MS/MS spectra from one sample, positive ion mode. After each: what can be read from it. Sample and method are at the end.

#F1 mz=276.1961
133.101 = 11 C10H13+ (C7H13NO2 lost); 145.101 = 12 C11H13+ (C6H13NO2 lost); 163.111 = 38 C11H15O+ (C6H11NO lost); 189.090 = 25 C12H13O2+ (C5H13N lost); 199.147 = 29 C15H19+ (C2H7NO2 lost); 213.163 = 9 C16H21+ (CH5NO2 lost); 231.174 = 35 C16H23O+ (CH3NO lost); 233.189 = 11 C16H25O+ (HNCO lost); 259.169 = 100 C17H23O2+ (NH3 lost); 276.194 = 12 C17H26NO2+ (precursor)
Best ion formula, uncertain: C17H26NO2+. RT = 58.0 min

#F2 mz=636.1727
467.111 = 34 C28H19O7+ (C4H11NO6 lost); 469.128 = 35 C28H21O7+ (C4H9NO6 lost); 471.106 = 37 C27H19O8+ (C5H11NO5 lost); 495.106 = 44 C29H19O8+ (C3H11NO5 lost); 497.119 = 35; 513.110 = 64; 515.095 = 39 C28H19O10+ (C4H11NO3 lost); 531.126 = 58 C29H23O10+ (C3H7NO3 lost); 557.104 = 100 C30H21O11+ (C2H9NO2 lost); 559.122 = 53 C30H23O11+ (C2H7NO2 lost)
Ion formula C32H30NO13+; adduct and structure open. RT = 58.0 min

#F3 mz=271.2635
57.071 = 57 C4H9+; 69.071 = 20 C5H9+; 71.086 = 35 C5H11+; 81.070 = 15 C6H9+ (C11H26O2 lost); 83.086 = 20 C6H11+ (C11H24O2 lost); 95.086 = 7 C7H11+ (C10H24O2 lost); 97.101 = 18 C7H13+ (C10H22O2 lost); 103.075 = 38 C5H11O2+ (C12H24 lost); 117.091 = 18 C6H13O2+ (C11H22 lost); 271.262 = 100 C17H35O2+ (precursor)
C17H35O2+; most likely C17H34O2 as [M+H]+. No structure assigned. RT = 58.0 min.
Ranked candidates for C17H34O2 [M+H]+: 37% Methyl hexadecanoate, CCCCCCCCCCCCCCCC(=O)OC | 63% none of these

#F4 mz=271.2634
55.055 = 17 C4H7+; 57.071 = 53 C4H9+; 69.070 = 23 C5H9+; 71.086 = 38 C5H11+; 83.086 = 23 C6H11+ (C11H24O2 lost); 85.102 = 22 C6H13+ (C11H22O2 lost); 97.065 = 14 C6H9O+ (C11H26O lost); 103.076 = 38 C5H11O2+ (C12H24 lost); 117.091 = 20 C6H13O2+ (C11H22 lost); 271.262 = 100 C17H35O2+ (precursor)
C17H35O2+; most likely C17H34O2 as [M+H]+. No structure assigned. Class: Fatty Acyls. RT = 58.1 min.
Ranked candidates for C17H34O2 [M+H]+: 38% Methyl hexadecanoate, CCCCCCCCCCCCCCCC(=O)OC | 62% none of these

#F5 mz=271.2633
57.071 = 52 C4H9+; 69.071 = 20 C5H9+; 71.086 = 25 C5H11+; 81.070 = 7 C6H9+ (C11H26O2 lost); 83.086 = 18 C6H11+ (C11H24O2 lost); 85.102 = 13 C6H13+ (C11H22O2 lost); 97.102 = 16 C7H13+ (C10H22O2 lost); 103.076 = 39 C5H11O2+ (C12H24 lost); 117.091 = 22 C6H13O2+ (C11H22 lost); 271.262 = 100 C17H35O2+ (precursor)
C17H35O2+; most likely C17H34O2 as [M+H]+. No structure assigned. Class: Fatty Acyls. RT = 58.1 min.
Ranked candidates for C17H34O2 [M+H]+: 37% Methyl hexadecanoate, CCCCCCCCCCCCCCCC(=O)OC | 63% none of these

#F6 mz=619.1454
453.091 = 62; 467.111 = 78 C28H19O7+ (C4H8O6 lost); 469.130 = 65; 471.104 = 77; 479.071 = 53; 495.102 = 97; 513.110 = 88; 531.127 = 95 C29H23O10+ (C3H4O3 lost); 557.105 = 100 C30H21O11+ (C2H6O2 lost); 559.120 = 57 C30H23O11+ (C2H4O2 lost)
Ion formula C32H27O13+; adduct and structure open. This ion alone may not settle the call. RT = 58.1 min

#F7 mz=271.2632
55.055 = 15 C4H7+; 57.071 = 58 C4H9+; 69.071 = 26 C5H9+; 71.086 = 36 C5H11+; 83.086 = 33 C6H11+ (C11H24O2 lost); 85.102 = 19 C6H13+ (C11H22O2 lost); 97.102 = 19 C7H13+ (C10H22O2 lost); 103.076 = 38 C5H11O2+ (C12H24 lost); 117.091 = 31 C6H13O2+ (C11H22 lost); 271.262 = 100 C17H35O2+ (precursor)
C17H35O2+; most likely C17H34O2 as [M+H]+. No structure assigned. Class: Fatty Acyls. RT = 58.1 min.
Ranked candidates for C17H34O2 [M+H]+: 37% Methyl hexadecanoate, CCCCCCCCCCCCCCCC(=O)OC | 63% none of these

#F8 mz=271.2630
55.055 = 14 C4H7+; 57.071 = 62 C4H9+; 69.071 = 29 C5H9+; 71.086 = 25 C5H11+; 83.086 = 24 C6H11+ (C11H24O2 lost); 85.102 = 18 C6H13+ (C11H22O2 lost); 97.102 = 20 C7H13+ (C10H22O2 lost); 103.076 = 40 C5H11O2+ (C12H24 lost); 117.091 = 24 C6H13O2+ (C11H22 lost); 271.262 = 100 C17H35O2+ (precursor)
C17H35O2+; most likely C17H34O2 as [M+H]+. No structure assigned. RT = 58.1 min.
Ranked candidates for C17H34O2 [M+H]+: 38% Methyl hexadecanoate, CCCCCCCCCCCCCCCC(=O)OC | 62% none of these

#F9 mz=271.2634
57.071 = 56 C4H9+; 69.071 = 22 C5H9+; 71.086 = 35 C5H11+; 81.070 = 8 C6H9+ (C11H26O2 lost); 83.086 = 24 C6H11+ (C11H24O2 lost); 85.102 = 9 C6H13+ (C11H22O2 lost); 103.076 = 36 C5H11O2+ (C12H24 lost); 117.091 = 20 C6H13O2+ (C11H22 lost); 236.172 = 15; 271.262 = 100 C17H35O2+ (precursor)
C17H35O2+; most likely C17H34O2 as [M+H]+. No structure assigned. Class: Fatty Acyls. RT = 58.2 min.
Ranked candidates for C17H34O2 [M+H]+: 37% Methyl hexadecanoate, CCCCCCCCCCCCCCCC(=O)OC | 63% none of these

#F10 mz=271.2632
55.055 = 18 C4H7+; 57.071 = 60 C4H9+; 69.071 = 25 C5H9+; 71.086 = 41 C5H11+; 83.086 = 21 C6H11+ (C11H24O2 lost); 85.102 = 11 C6H13+ (C11H22O2 lost); 97.102 = 19 C7H13+ (C10H22O2 lost); 103.076 = 39 C5H11O2+ (C12H24 lost); 117.091 = 24 C6H13O2+ (C11H22 lost); 271.262 = 100 C17H35O2+ (precursor)
C17H35O2+; most likely C17H34O2 as [M+H]+. No structure assigned. RT = 58.2 min.
Ranked candidates for C17H34O2 [M+H]+: 37% Methyl hexadecanoate, CCCCCCCCCCCCCCCC(=O)OC | 63% none of these

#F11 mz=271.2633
57.071 = 55 C4H9+; 69.071 = 26 C5H9+; 71.086 = 24 C5H11+; 83.086 = 24 C6H11+ (C11H24O2 lost); 85.102 = 15 C6H13+ (C11H22O2 lost); 103.076 = 41 C5H11O2+ (C12H24 lost); 117.091 = 17 C6H13O2+ (C11H22 lost); 236.172 = 22; 253.197 = 15; 271.263 = 100 C17H35O2+ (precursor)
C17H35O2+; most likely C17H34O2 as [M+H]+. No structure assigned. Class: Fatty Acyls. RT = 58.2 min.
Ranked candidates for C17H34O2 [M+H]+: 37% Methyl hexadecanoate, CCCCCCCCCCCCCCCC(=O)OC | 63% none of these

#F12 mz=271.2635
55.055 = 18 C4H7+; 57.071 = 60 C4H9+; 69.071 = 15 C5H9+; 71.086 = 30 C5H11+; 83.086 = 18 C6H11+ (C11H24O2 lost); 103.075 = 33 C5H11O2+ (C12H24 lost); 117.091 = 25 C6H13O2+ (C11H22 lost); 236.172 = 20; 253.198 = 17; 271.262 = 100 C17H35O2+ (precursor)
C17H35O2+; most likely C17H34O2 as [M+H]+. No structure assigned. Class: Fatty Acyls. RT = 58.2 min.
Ranked candidates for C17H34O2 [M+H]+: 37% Methyl hexadecanoate, CCCCCCCCCCCCCCCC(=O)OC | 63% none of these

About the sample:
Organism: Streptomyces coelicolor
Instrument: Diones UltiMate 3000
Preparation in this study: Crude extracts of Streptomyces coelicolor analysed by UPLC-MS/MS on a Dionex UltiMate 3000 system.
Project: Streptomyces data August 2019
Keywords: Streptomyces
Accession: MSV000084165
